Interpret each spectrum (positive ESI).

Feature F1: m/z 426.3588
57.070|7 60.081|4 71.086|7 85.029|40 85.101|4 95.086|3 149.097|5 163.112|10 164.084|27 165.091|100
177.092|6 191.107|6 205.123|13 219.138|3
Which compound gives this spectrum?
Fragments: 205.123 C13H17O2+, 165.091 C10H13O2+, 85.029 C4H5O2+. The ion is best explained as C25H48NO4+. tR 7.2 min.

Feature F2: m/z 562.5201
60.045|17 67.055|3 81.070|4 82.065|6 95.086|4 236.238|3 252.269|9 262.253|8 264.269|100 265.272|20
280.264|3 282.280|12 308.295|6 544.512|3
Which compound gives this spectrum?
Fragments: 282.280 C18H36NO+, 264.269 C18H34N+, 262.253 C18H32N+, 252.269 C17H34N+, 82.065 C5H8N+, 60.045 C2H6NO+. [M+H]+ of Cer 18:1;O2/18:2, C36H67NO3 (rule-based lipid annotation). tR 7.1 min.

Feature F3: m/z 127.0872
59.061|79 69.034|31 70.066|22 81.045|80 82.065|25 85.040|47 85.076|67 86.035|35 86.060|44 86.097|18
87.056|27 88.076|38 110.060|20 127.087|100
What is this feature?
Ion formula C6H11N2O+; adduct and structure open. tR 7.2 min.

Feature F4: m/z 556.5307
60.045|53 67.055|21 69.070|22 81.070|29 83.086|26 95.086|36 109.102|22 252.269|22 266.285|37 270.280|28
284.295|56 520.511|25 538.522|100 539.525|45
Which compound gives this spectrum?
C34H70NO4+; most likely C34H69NO4 as [M+H]+. No structure assigned. Likely class: Sphingolipids. tR 7.0 min.

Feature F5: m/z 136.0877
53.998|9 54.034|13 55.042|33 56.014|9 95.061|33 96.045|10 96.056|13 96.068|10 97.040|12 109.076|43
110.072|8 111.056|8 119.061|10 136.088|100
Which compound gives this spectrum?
Assigned ions: 109.076 C6H9N2+, 96.056 C4H6N3+, 95.061 C5H7N2+. Ion formula C7H10N3+; adduct and structure open. tR 7.1 min.

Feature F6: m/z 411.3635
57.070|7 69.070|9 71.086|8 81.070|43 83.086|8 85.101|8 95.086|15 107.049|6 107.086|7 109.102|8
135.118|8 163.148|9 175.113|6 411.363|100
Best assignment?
Main product ions: 95.086 C7H11+, 81.070 C6H9+, 69.070 C5H9+. C29H47O+; most likely C29H46O as [M+H]+. No structure assigned. tR 7.1 min.
Possible structures (probability): Stigmasta-3,5-dien-7-one, CCC(CCC(C)C1CCC2C3C(=O)C=C4C=CCCC4(C)C3CCC12C)C(C)C as [M+H]+ 0.32 | CCC(CCC(C)C1CCC2C3C(=O)C=C4CC(O)CCC4(C)C3CCC12C)C(C)C as [M+H-H2O]+ 0.06 | Stigmasta-4,6-dien-3-one, CCC(CCC(C)C1CCC2C3C=CC4=CC(=O)CCC4(C)C3CCC12C)C(C)C as [M+H]+ 0.04 | not listed 0.58

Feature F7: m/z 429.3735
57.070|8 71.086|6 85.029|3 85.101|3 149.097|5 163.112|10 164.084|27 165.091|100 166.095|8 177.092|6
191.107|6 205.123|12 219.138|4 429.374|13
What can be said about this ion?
Ion formula C29H49O2+; adduct and structure open. Likely class: Prenol lipids. tR 7.0 min.

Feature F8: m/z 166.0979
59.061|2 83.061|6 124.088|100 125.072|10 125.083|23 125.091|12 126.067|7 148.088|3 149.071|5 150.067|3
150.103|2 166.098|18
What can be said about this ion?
Assigned ions: 149.071 C8H9N2O+, 126.067 C5H8N3O+, 125.072 C6H9N2O+, 124.088 C6H10N3+, 83.061 C4H7N2+. C8H12N3O+; most likely C8H11N3O as [M+H]+. No structure assigned. tR 7.1 min.
Possible structures for C8H11N3O [M+H]+ (probability): N-(2,5-dimethylpyrimidin-4-yl)acetamide, CC(=O)Nc1nc(C)ncc1C (in silico) 0.09 | CC(=O)Nc1cnc(C)nc1C (in silico) 0.04 | CC(=O)Nc1nc(C)cnc1C (in silico) 0.04 | not listed 0.83

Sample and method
Organism: Mus musculus
MS platform: Q-Exactive
Genotype: Apoe knockout
Material: feces
Dataset: ApoEKO IHC mousegut
